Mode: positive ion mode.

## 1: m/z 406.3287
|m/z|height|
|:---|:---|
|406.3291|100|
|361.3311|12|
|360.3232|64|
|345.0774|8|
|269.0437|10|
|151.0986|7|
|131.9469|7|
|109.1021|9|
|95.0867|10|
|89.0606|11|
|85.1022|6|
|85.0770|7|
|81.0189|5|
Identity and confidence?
Composition C23H45NNaO3+; not identified further. This ion alone may not settle the call. Retention time: 7.0 min.
Peak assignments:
- m/z 406.3291 C23H45NNaO3+ precursor
- m/z 360.3232 C22H43NNaO+ loss of CH2O2
- m/z 151.0986 C9H13NO+•
- m/z 109.1021 C8H13+
- m/z 95.0867 C7H11+
- m/z 85.1022 C6H13+

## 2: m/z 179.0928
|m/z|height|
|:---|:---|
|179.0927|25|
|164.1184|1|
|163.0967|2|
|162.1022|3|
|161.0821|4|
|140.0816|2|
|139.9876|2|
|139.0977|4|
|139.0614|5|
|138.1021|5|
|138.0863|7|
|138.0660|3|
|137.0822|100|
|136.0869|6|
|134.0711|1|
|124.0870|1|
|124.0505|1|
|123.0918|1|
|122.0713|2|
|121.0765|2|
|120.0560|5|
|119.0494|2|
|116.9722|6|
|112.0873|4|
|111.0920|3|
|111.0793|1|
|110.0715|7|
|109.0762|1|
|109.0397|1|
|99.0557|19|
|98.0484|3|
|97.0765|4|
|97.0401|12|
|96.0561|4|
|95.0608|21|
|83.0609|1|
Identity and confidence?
Composition C8H11N4O+; not identified further. Retention time: 7.0 min.
Peak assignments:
- m/z 179.0927 C8H11N4O+ precursor
- m/z 139.0614 C5H7N4O+ loss of C3H4
- m/z 137.0822 C6H9N4+ loss of C2H2O
- m/z 136.0869 C7H10N3+ loss of HNCO
- m/z 120.0560 C6H6N3+ loss of C2H5NO
- m/z 110.0715 C5H8N3+ loss of C3H3NO
- m/z 99.0557 C4H7N2O+ loss of C4H4N2
- m/z 97.0401 C4H5N2O+ loss of C4H6N2
- m/z 95.0608 C5H7N2+ loss of C3H4N2O

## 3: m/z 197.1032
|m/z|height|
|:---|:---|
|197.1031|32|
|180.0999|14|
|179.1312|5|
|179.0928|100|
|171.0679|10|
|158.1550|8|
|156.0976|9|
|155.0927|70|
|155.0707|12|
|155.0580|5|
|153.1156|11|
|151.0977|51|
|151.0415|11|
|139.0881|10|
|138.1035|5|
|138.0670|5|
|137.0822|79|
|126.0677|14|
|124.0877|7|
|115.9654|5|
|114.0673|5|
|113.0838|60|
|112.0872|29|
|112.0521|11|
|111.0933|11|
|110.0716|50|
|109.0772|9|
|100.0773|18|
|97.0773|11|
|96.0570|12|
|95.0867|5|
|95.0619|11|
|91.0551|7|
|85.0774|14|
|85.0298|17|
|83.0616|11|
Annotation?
Ion C8H13N4O2+, likely [M+H]+ of C8H12N4O2; structure open. Retention time: 7.0 min.
Peak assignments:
- m/z 197.1031 C8H13N4O2+ precursor
- m/z 179.0928 C8H11N4O+ loss of H2O
- m/z 155.0927 C6H11N4O+ loss of C2H2O
- m/z 151.0977 C7H11N4+ loss of CH2O2
- m/z 138.1035 C7H12N3+ loss of CHNO2
- m/z 138.0670 C6H8N3O+ loss of C2H5NO
- m/z 137.0822 C6H9N4+ loss of C2H4O2
- m/z 124.0877 C6H10N3+ loss of C2H3NO2
- m/z 114.0673 C4H8N3O+ loss of C4H5NO
- m/z 112.0872 C5H10N3+ loss of C3H3NO2
- m/z 110.0716 C5H8N3+ loss of C3H5NO2
- m/z 109.0772 C6H9N2+ loss of C2H4N2O2

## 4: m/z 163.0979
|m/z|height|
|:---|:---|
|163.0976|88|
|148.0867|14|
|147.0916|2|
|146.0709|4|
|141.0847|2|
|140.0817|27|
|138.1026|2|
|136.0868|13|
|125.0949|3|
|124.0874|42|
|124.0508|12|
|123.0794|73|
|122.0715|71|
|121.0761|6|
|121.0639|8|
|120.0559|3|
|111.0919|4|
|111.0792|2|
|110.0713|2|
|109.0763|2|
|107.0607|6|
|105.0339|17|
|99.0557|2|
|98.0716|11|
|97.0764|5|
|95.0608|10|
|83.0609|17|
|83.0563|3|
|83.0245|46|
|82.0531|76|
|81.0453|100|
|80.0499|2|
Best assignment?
Composition C8H11N4+; not identified further. Retention time: 7.0 min.
Peak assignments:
- m/z 163.0976 C8H11N4+ precursor
- m/z 136.0868 C7H10N3+ loss of HCN
- m/z 124.0874 C6H10N3+ loss of C2HN
- m/z 123.0794 C6H9N3+•
- m/z 122.0715 C6H8N3+ loss of C2H3N
- m/z 121.0761 C7H9N2+ loss of CH2N2
- m/z 107.0607 C6H7N2+ loss of C2H4N2
- m/z 98.0716 C4H8N3+ loss of C4H3N
- m/z 97.0764 C5H9N2+ loss of C3H2N2
- m/z 95.0608 C5H7N2+ loss of C3H4N2
- m/z 83.0609 C4H7N2+ loss of C4H4N2
- m/z 81.0453 C4H5N2+ loss of C4H6N2

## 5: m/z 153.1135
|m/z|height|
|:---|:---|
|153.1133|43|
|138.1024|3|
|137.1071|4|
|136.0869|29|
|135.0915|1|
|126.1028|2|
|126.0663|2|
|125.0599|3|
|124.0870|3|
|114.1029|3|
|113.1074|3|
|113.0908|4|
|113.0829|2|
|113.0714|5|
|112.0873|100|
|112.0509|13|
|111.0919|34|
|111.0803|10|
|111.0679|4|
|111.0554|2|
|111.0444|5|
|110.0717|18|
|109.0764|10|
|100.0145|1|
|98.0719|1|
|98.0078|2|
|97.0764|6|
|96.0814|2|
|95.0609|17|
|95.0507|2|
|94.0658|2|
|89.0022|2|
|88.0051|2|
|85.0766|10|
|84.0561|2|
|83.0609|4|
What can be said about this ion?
Composition C7H13N4+; not identified further. Retention time: 7.0 min.
Peak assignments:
- m/z 153.1133 C7H13N4+ precursor
- m/z 136.0869 C7H10N3+ loss of NH3
- m/z 112.0873 C5H10N3+ loss of C2H3N
- m/z 111.0919 C6H11N2+ loss of CH2N2
- m/z 110.0717 C5H8N3+ loss of C2H5N
- m/z 109.0764 C6H9N2+ loss of CH4N2
- m/z 97.0764 C5H9N2+ loss of C2H4N2
- m/z 95.0609 C5H7N2+ loss of C2H6N2
- m/z 85.0766 C4H9N2+ loss of C3H4N2
- m/z 83.0609 C4H7N2+ loss of C3H6N2

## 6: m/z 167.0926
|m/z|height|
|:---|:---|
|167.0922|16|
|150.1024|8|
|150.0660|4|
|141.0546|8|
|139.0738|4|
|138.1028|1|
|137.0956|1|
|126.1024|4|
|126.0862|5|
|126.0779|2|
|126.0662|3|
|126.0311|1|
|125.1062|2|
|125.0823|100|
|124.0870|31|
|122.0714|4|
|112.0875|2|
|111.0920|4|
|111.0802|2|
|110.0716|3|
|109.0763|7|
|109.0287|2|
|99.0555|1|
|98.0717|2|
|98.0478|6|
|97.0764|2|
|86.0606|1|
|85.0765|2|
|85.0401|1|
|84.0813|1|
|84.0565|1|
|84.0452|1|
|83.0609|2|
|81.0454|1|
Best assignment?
Composition C7H11N4O+; not identified further. Likely class: Organonitrogen compounds. Retention time: 7.0 min.
Peak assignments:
- m/z 167.0922 C7H11N4O+ precursor
- m/z 150.0660 C7H8N3O+ loss of NH3
- m/z 125.0823 C5H9N4+ loss of C2H2O
- m/z 124.0870 C6H10N3+ loss of HNCO
- m/z 122.0714 C6H8N3+ loss of CH3NO
- m/z 109.0763 C6H9N2+ loss of CH2N2O

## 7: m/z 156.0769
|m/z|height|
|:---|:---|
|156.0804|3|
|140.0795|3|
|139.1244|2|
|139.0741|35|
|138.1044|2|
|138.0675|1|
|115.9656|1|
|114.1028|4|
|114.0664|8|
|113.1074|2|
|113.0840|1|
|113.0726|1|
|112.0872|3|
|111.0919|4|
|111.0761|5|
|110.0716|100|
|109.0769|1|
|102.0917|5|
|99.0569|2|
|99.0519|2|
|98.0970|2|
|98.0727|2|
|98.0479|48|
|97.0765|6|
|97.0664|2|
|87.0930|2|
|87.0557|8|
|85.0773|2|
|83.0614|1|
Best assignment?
Ion C6H10N3O2+, likely [M+H]+ of C6H9N3O2; structure open. Retention time: 7.0 min.
Peak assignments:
- m/z 139.0741 C6H9N3O+•
- m/z 114.0664 C4H8N3O+ loss of C2H2O
- m/z 110.0716 C5H8N3+ loss of CH2O2
- m/z 97.0765 C5H9N2+ loss of CHNO2
- m/z 87.0557 C3H7N2O+ loss of C3H3NO

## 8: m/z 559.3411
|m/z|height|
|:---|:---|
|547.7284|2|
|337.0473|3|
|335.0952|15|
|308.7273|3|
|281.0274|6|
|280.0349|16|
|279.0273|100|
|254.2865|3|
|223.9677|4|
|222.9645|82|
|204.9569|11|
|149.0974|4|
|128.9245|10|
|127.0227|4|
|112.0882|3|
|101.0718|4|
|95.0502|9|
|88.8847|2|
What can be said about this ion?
Unassigned. Retention time: 7.2 min.

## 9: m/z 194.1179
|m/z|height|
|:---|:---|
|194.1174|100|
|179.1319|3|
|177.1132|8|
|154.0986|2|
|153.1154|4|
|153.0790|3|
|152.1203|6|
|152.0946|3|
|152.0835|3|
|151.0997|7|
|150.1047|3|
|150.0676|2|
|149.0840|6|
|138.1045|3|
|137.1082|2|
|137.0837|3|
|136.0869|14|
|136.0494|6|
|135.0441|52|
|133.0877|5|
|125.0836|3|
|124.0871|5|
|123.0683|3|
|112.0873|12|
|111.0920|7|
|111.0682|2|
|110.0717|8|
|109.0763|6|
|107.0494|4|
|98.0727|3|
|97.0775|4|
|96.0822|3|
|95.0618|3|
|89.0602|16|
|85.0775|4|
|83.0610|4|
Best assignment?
Composition C11H16NO2+; not identified further. Retention time: 7.2 min.
Ranked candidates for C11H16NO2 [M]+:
- (4-carboxyphenyl)methyl-trimethylazanium, C[N+](C)(C)Cc1ccc(C(=O)O)cc1 0.19
- something else 0.81
Peak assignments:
- m/z 194.1174 C11H16NO2+ precursor
- m/z 151.0997 C9H13NO+•
- m/z 149.0840 C9H11NO+•
- m/z 135.0441 C8H7O2+ loss of C3H9N
- m/z 107.0494 C7H7O+ loss of C4H9NO

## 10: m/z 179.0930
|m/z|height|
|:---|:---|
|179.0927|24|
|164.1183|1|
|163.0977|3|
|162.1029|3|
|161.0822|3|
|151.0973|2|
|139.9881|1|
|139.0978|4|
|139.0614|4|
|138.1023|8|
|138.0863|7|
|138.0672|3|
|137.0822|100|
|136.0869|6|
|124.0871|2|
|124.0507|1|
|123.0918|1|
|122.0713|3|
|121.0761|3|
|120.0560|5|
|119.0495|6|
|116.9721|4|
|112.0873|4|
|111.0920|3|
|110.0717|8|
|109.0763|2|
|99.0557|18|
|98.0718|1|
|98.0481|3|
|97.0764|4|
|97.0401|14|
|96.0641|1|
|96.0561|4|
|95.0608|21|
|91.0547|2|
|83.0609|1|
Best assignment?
Composition C8H11N4O+; not identified further. Retention time: 7.2 min.
Peak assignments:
- m/z 179.0927 C8H11N4O+ precursor
- m/z 139.0614 C5H7N4O+ loss of C3H4
- m/z 137.0822 C6H9N4+ loss of C2H2O
- m/z 136.0869 C7H10N3+ loss of HNCO
- m/z 120.0560 C6H6N3+ loss of C2H5NO
- m/z 112.0873 C5H10N3+ loss of C3HNO
- m/z 110.0717 C5H8N3+ loss of C3H3NO
- m/z 99.0557 C4H7N2O+ loss of C4H4N2
- m/z 97.0764 C5H9N2+ loss of C3H2N2O
- m/z 97.0401 C4H5N2O+ loss of C4H6N2
- m/z 95.0608 C5H7N2+ loss of C3H4N2O

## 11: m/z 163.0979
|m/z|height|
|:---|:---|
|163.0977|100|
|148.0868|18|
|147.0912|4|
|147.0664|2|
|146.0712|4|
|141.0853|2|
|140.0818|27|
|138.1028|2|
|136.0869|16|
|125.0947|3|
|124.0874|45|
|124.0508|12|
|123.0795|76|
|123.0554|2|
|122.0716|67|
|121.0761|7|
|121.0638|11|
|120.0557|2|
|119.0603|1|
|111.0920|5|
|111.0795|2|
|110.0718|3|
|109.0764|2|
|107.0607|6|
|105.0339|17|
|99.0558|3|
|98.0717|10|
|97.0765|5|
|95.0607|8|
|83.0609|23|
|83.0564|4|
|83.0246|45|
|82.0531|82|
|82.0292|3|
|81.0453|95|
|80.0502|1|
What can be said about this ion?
Composition C8H11N4+; not identified further. Retention time: 7.2 min.
Peak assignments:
- m/z 163.0977 C8H11N4+ precursor
- m/z 146.0712 C8H8N3+ loss of NH3
- m/z 136.0869 C7H10N3+ loss of HCN
- m/z 124.0874 C6H10N3+ loss of C2HN
- m/z 123.0795 C6H9N3+•
- m/z 122.0716 C6H8N3+ loss of C2H3N
- m/z 121.0761 C7H9N2+ loss of CH2N2
- m/z 121.0638 C6H7N3+•
- m/z 107.0607 C6H7N2+ loss of C2H4N2
- m/z 98.0717 C4H8N3+ loss of C4H3N
- m/z 97.0765 C5H9N2+ loss of C3H2N2
- m/z 95.0607 C5H7N2+ loss of C3H4N2
- m/z 83.0609 C4H7N2+ loss of C4H4N2
- m/z 81.0453 C4H5N2+ loss of C4H6N2

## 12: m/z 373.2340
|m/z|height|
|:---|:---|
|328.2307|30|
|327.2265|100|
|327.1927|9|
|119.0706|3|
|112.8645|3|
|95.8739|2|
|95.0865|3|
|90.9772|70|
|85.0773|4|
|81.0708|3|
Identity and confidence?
Unknown. Retention time: 7.2 min.

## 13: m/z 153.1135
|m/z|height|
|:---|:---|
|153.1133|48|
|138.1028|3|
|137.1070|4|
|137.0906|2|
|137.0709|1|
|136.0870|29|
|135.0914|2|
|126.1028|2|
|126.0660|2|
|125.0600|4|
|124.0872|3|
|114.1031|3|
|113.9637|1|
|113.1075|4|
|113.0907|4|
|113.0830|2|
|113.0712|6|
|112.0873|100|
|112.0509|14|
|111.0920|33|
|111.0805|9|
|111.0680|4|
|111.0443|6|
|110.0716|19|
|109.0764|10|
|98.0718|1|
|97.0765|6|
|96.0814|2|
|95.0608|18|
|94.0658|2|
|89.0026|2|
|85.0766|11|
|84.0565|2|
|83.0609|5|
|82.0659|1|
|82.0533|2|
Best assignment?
Composition C7H13N4+; not identified further. Retention time: 7.2 min.
Peak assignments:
- m/z 153.1133 C7H13N4+ precursor
- m/z 136.0870 C7H10N3+ loss of NH3
- m/z 112.0873 C5H10N3+ loss of C2H3N
- m/z 111.0920 C6H11N2+ loss of CH2N2
- m/z 110.0716 C5H8N3+ loss of C2H5N
- m/z 109.0764 C6H9N2+ loss of CH4N2
- m/z 97.0765 C5H9N2+ loss of C2H4N2
- m/z 95.0608 C5H7N2+ loss of C2H6N2
- m/z 85.0766 C4H9N2+ loss of C3H4N2
- m/z 83.0609 C4H7N2+ loss of C3H6N2

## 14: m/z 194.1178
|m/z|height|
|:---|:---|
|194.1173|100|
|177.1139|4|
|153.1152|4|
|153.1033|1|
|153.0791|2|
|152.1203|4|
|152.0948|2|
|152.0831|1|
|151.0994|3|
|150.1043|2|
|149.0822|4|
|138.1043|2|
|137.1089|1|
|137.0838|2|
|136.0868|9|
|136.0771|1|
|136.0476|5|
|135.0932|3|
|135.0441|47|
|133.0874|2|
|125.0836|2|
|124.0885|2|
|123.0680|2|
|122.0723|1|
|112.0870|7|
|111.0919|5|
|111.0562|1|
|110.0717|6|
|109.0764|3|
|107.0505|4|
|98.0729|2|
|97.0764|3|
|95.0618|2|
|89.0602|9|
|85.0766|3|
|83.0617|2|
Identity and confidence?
Composition C11H16NO2+; not identified further. Retention time: 7.3 min.
Peak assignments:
- m/z 194.1173 C11H16NO2+ precursor
- m/z 135.0441 C8H7O2+ loss of C3H9N

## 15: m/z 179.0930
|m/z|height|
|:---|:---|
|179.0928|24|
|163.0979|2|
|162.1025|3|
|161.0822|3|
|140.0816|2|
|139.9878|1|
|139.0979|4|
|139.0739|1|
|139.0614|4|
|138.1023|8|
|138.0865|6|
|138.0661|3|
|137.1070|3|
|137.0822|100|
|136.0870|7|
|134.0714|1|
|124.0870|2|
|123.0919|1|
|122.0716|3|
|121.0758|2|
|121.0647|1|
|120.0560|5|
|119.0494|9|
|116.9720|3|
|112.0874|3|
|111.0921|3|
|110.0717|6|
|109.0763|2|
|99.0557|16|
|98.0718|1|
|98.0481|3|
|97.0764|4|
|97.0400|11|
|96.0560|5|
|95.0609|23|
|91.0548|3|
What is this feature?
Composition C8H11N4O+; not identified further. Retention time: 7.3 min.
Peak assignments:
- m/z 179.0928 C8H11N4O+ precursor
- m/z 137.0822 C6H9N4+ loss of C2H2O
- m/z 136.0870 C7H10N3+ loss of HNCO
- m/z 120.0560 C6H6N3+ loss of C2H5NO
- m/z 110.0717 C5H8N3+ loss of C3H3NO
- m/z 99.0557 C4H7N2O+ loss of C4H4N2
- m/z 97.0764 C5H9N2+ loss of C3H2N2O
- m/z 97.0400 C4H5N2O+ loss of C4H6N2
- m/z 96.0560 C4H6N3+ loss of C4H5NO
- m/z 95.0609 C5H7N2+ loss of C3H4N2O

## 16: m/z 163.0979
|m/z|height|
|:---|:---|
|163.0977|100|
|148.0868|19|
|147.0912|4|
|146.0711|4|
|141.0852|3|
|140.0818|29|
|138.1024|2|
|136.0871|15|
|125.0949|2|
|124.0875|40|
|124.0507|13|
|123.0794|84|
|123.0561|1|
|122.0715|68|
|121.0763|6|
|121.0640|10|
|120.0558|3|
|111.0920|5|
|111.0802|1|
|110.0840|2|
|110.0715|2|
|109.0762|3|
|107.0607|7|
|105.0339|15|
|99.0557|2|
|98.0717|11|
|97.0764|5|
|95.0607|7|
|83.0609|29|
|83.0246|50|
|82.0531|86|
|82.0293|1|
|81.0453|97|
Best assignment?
Composition C8H11N4+; not identified further. Retention time: 7.3 min.
Peak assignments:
- m/z 163.0977 C8H11N4+ precursor
- m/z 146.0711 C8H8N3+ loss of NH3
- m/z 136.0871 C7H10N3+ loss of HCN
- m/z 124.0875 C6H10N3+ loss of C2HN
- m/z 123.0794 C6H9N3+•
- m/z 122.0715 C6H8N3+ loss of C2H3N
- m/z 121.0763 C7H9N2+ loss of CH2N2
- m/z 121.0640 C6H7N3+•
- m/z 107.0607 C6H7N2+ loss of C2H4N2
- m/z 98.0717 C4H8N3+ loss of C4H3N
- m/z 97.0764 C5H9N2+ loss of C3H2N2
- m/z 95.0607 C5H7N2+ loss of C3H4N2
- m/z 83.0609 C4H7N2+ loss of C4H4N2
- m/z 81.0453 C4H5N2+ loss of C4H6N2

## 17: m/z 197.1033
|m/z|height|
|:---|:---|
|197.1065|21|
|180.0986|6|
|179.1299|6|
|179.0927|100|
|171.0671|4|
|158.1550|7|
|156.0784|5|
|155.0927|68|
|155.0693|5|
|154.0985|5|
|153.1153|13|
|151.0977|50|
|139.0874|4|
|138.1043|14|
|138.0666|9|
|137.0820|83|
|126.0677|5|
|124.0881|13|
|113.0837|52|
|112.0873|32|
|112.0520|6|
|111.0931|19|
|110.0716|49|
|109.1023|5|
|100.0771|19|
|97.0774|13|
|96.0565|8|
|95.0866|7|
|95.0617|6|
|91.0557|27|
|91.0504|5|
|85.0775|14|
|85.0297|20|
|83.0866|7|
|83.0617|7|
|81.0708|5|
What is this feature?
Ion C8H13N4O2+, likely [M+H]+ of C8H12N4O2; structure open. Retention time: 7.3 min.
Peak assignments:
- m/z 179.0927 C8H11N4O+ loss of H2O
- m/z 155.0927 C6H11N4O+ loss of C2H2O
- m/z 154.0985 C7H12N3O+ loss of HNCO
- m/z 151.0977 C7H11N4+ loss of CH2O2
- m/z 139.0874 C7H11N2O+ loss of CH2N2O
- m/z 138.0666 C6H8N3O+ loss of C2H5NO
- m/z 137.0820 C6H9N4+ loss of C2H4O2
- m/z 124.0881 C6H10N3+ loss of C2H3NO2
- m/z 112.0873 C5H10N3+ loss of C3H3NO2
- m/z 110.0716 C5H8N3+ loss of C3H5NO2
- m/z 96.0565 C4H6N3+
- m/z 91.0504 C2H7N2O2+
- m/z 83.0866 C6H11+
- m/z 81.0708 C6H9+

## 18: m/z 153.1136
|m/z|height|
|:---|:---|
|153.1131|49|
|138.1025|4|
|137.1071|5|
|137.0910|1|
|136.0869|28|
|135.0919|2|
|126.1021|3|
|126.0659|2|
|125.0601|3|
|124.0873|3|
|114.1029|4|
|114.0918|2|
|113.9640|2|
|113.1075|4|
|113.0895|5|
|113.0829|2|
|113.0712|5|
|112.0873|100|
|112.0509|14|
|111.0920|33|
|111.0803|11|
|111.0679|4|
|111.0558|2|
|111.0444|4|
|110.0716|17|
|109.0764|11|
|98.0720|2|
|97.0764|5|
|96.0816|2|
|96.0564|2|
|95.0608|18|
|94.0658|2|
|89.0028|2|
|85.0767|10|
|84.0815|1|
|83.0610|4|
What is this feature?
Composition C7H13N4+; not identified further. Retention time: 7.3 min.
Peak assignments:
- m/z 153.1131 C7H13N4+ precursor
- m/z 136.0869 C7H10N3+ loss of NH3
- m/z 113.1075 C6H13N2+ loss of CN2
- m/z 112.0873 C5H10N3+ loss of C2H3N
- m/z 111.0920 C6H11N2+ loss of CH2N2
- m/z 110.0716 C5H8N3+ loss of C2H5N
- m/z 109.0764 C6H9N2+ loss of CH4N2
- m/z 97.0764 C5H9N2+ loss of C2H4N2
- m/z 95.0608 C5H7N2+ loss of C2H6N2
- m/z 85.0767 C4H9N2+ loss of C3H4N2
- m/z 83.0610 C4H7N2+ loss of C3H6N2

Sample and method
Listed for the study as a whole: Homo sapiens, environmental samples
Acquired on: Orbitrap (Q-Exactive)
Preparation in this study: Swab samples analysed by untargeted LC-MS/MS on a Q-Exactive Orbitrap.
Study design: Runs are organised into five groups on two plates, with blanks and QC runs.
Material: swab
MassIVE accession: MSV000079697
